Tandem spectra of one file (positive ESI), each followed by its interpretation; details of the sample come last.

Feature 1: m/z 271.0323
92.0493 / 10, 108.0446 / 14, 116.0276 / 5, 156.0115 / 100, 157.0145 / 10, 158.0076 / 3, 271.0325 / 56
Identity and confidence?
Putatively sulfamethizole (C9H10N4O2S2, [M+H]+): Cc1nnc(NS(=O)(=O)c2ccc(N)cc2)s1. Observed at 2.5 min.

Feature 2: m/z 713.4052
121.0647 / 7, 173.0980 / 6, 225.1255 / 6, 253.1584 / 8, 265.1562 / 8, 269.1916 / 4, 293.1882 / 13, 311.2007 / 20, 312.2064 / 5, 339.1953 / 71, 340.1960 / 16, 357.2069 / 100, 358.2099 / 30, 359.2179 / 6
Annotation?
The ion is C44H57O8+. Observed at 4.1 min.

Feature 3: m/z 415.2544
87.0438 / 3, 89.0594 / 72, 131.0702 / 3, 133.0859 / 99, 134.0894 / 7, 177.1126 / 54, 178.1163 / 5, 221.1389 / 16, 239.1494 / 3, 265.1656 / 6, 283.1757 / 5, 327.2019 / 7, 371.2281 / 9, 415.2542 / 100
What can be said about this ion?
Nonaethylene glycol, C18H38O10, [M+H]+, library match (level 2). SMILES OCCOCCOCCOCCOCCOCCOCCOCCOCCO No standard was run, so an isomer is possible. Observed at 2.6 min.

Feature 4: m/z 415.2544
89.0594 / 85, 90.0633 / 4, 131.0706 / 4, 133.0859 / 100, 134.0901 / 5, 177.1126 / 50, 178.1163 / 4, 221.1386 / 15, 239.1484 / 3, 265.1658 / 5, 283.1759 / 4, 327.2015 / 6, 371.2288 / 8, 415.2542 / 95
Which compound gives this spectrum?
Nonaethylene glycol, C18H38O10, [M+H]+, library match (level 2). SMILES C(COCCO)OCCOCCOCCOCCOCCOCCOCCO. Observed at 2.6 min.

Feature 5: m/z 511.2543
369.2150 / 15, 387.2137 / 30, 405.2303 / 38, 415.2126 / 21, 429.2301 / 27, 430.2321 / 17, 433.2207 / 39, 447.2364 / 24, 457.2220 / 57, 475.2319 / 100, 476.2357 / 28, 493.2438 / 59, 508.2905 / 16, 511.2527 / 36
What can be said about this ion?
The ion is C26H39O10+. Observed at 3.7 min.

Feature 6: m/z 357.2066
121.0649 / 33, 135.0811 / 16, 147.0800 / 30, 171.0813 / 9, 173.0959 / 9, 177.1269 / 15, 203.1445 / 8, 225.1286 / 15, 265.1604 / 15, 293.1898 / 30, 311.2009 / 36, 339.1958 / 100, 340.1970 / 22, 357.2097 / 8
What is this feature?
The ion is C22H29O4+. Observed at 4.1 min.

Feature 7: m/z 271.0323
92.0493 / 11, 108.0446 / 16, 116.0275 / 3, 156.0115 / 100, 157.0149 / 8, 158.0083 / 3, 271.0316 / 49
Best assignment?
[M+H]+ of sulfamethizole (C9H10N4O2S2); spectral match. Cc1nnc(NS(=O)(=O)c2ccc(N)cc2)s1. Observed at 2.5 min.

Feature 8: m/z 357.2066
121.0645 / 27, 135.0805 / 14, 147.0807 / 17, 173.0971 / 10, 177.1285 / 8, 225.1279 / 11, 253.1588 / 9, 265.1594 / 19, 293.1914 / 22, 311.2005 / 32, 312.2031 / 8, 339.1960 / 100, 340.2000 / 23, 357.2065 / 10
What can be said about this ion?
The ion is C22H29O4+. Class: Steroids and steroid derivatives. Observed at 4.1 min.

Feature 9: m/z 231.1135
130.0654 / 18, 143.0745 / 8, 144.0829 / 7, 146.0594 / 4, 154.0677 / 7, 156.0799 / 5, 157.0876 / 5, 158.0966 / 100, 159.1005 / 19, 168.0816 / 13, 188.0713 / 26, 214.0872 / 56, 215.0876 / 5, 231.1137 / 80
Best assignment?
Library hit: Tetrahydroharman-3-carboxylic acid; C13H14N2O2; [M+H]+; CC1NC(C(=O)O)Cc2c1[nH]c1ccccc21. Observed at 2.2 min.

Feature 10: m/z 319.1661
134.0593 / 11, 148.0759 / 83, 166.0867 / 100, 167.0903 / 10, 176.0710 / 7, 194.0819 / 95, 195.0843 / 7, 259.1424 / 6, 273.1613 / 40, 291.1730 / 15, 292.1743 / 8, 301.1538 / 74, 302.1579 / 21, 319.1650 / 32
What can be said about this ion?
C17H23N2O4+; most likely C17H22N2O4 as [M+H]+. No structure assigned. Observed at 3.4 min.

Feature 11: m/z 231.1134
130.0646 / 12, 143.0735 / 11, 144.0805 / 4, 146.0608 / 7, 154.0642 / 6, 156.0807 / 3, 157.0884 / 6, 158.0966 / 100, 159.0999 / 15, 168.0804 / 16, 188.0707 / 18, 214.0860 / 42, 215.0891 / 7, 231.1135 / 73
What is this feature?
Level 2: Tetrahydroharman-3-carboxylic acid | C13H14N2O2 | [M+H]+ | CC1NC(C(=O)O)Cc2c1[nH]c1ccccc21. Observed at 2.2 min.

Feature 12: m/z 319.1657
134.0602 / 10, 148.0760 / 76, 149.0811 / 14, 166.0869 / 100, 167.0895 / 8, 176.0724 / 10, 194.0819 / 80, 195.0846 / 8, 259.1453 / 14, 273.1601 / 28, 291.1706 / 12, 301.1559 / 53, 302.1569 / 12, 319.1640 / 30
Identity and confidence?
C17H23N2O4+; most likely C17H22N2O4 as [M+H]+. No structure assigned. Observed at 3.4 min.

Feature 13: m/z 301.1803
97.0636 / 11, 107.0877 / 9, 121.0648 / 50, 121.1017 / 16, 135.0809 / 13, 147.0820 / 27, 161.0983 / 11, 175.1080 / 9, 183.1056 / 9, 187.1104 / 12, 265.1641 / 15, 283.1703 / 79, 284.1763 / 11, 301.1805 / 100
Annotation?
The ion is C19H25O3+. Class: Steroids and steroid derivatives. Observed at 3.6 min.
Possible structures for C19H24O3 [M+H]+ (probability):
  adrenosterone, CC12CC(=O)C3C(CCC4=CC(=O)CCC43C)C1CCC2=O: 0.26
  CC12C=CC(=O)C=C1CCC1C2C(O)CC2(C)C(=O)CCC12: 0.13
  Testolactone, CC12CCC3C(CCC4=CC(=O)C=CC43C)C1CCC(=O)O2: 0.10
  CC12CC(=O)CC1C1CCC3=CC(=O)CCC3(C)C1C(=O)C2: 0.04
  none of these: 0.47

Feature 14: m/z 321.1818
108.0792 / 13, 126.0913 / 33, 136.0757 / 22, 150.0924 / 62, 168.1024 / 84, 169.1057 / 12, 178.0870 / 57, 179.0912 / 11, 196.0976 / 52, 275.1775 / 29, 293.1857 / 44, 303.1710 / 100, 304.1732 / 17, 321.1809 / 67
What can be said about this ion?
C17H25N2O4+; most likely C17H24N2O4 as [M+H]+. No structure assigned. Observed at 3.5 min.

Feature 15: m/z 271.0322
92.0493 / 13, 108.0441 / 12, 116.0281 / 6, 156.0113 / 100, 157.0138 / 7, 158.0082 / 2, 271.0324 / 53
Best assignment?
C9H10N4O2S2, seen as [M+H]+. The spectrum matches sulfamethizole, Cc1nnc(NS(=O)(=O)c2ccc(N)cc2)s1 (MSI level 2). Observed at 2.5 min.

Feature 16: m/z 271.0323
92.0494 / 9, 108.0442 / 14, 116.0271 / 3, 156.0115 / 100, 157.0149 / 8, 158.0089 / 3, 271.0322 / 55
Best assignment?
Level 2: sulfamethizole | C9H10N4O2S2 | [M+H]+ | Cc1nnc(NS(=O)(=O)c2ccc(N)cc2)s1. Observed at 2.5 min.

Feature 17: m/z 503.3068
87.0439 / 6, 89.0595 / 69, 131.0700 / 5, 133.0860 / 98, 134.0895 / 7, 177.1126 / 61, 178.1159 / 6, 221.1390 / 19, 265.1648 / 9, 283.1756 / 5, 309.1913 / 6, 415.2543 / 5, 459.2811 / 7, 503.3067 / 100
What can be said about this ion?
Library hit: undecaethylene glycol; C22H46O12; [M+H]+; OCCOCCOCCOCCOCCOCCOCCOCCOCCOCCOCCO. Observed at 2.8 min.

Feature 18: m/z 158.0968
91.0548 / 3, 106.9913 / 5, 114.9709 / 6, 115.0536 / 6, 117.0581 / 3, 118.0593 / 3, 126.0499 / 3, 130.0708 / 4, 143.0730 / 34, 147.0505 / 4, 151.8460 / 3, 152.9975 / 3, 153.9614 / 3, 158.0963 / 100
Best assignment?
The ion is C11H12N+. May be an in-source fragment. Observed at 2.2 min.

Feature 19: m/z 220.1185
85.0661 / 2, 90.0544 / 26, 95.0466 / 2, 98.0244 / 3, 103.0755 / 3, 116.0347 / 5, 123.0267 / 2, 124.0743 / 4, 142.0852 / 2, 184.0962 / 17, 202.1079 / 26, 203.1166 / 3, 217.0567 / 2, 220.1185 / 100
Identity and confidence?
Formula C9H17NO5, ion [M+H]+. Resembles pantothenic acid (OC(=O)CCNC(=O)C(O)C(C)(C)CO) but not peak for peak; possibly an isomer. Observed at 0.9 min.

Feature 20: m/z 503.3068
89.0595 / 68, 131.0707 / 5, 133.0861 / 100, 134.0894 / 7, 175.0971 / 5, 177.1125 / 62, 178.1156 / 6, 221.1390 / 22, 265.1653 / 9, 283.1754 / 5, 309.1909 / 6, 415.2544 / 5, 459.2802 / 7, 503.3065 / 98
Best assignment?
undecaethylene glycol, C22H46O12, [M+H]+, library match (level 2). SMILES OCCOCCOCCOCCOCCOCCOCCOCCOCCOCCOCCO. Observed at 2.8 min.

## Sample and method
Source: Homo sapiens
MS platform: maXis impact HD
Material: stool (fecal swab)
Method: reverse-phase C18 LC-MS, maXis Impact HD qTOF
Extract: 90% ethanol-water
Data set: American Gut Phase 1 - Metabolomics
MassIVE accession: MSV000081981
